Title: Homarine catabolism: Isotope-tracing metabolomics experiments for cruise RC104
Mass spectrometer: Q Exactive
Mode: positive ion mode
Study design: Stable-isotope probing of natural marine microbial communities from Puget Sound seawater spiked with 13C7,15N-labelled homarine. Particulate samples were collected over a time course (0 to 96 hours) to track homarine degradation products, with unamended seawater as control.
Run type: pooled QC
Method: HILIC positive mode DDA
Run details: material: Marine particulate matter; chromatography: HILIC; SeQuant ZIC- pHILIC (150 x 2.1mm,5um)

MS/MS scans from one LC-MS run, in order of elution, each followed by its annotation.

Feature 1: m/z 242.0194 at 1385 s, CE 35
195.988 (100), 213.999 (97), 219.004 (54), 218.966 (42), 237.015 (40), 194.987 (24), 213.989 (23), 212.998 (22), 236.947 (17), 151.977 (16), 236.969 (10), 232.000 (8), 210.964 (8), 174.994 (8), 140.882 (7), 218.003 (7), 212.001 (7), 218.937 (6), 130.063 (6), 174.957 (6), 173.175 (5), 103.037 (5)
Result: No confident match or formula.

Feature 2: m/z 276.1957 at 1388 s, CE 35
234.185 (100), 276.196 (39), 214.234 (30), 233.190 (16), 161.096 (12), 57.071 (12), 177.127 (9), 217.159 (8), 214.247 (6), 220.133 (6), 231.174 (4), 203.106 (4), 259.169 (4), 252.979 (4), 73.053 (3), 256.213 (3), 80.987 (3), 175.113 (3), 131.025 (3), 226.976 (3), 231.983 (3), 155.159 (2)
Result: Composition C17H26NO2+; not identified further. (p = 0.97).
Peak assignments: 57.071 = C4H9+; 161.096 = C11H13O+; 177.127 = C12H17O+ (loss of C5H9NO); 217.159 = C15H21O+ (loss of C2H5NO); 220.133 = C13H18NO2+ (loss of C4H8); 233.190 = C16H25O+ (loss of HNCO); 234.185 = C15H24NO+ (loss of C2H2O); 276.196 = C17H26NO2+ precursor

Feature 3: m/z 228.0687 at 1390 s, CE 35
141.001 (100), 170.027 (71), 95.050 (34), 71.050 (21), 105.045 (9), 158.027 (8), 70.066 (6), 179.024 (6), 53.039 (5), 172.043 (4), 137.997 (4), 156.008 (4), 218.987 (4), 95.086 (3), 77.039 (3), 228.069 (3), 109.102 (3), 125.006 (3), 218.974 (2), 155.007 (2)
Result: Likely formula C10H13NO3S ([M+H]+, ion C10H14NO3S+). (p = 0.97).
Ranked candidates for C10H13NO3S [M+H]+: 0.17 N-(3-oxobutyl)benzenesulfonamide, CC(=O)CCNS(=O)(=O)c1ccccc1; 0.83 other
Peak assignments: 53.039 = C4H5+; 70.066 = C4H8N+; 71.050 = C4H7O+; 95.050 = C6H7O+; 141.001 = C6H5O2S+ (loss of C4H9NO); 158.027 = C6H8NO2S+ (loss of C4H6O); 170.027 = C7H8NO2S+ (loss of C3H6O); 172.043 = C7H10NO2S+ (loss of C3H4O); 228.069 = C10H14NO3S+ precursor
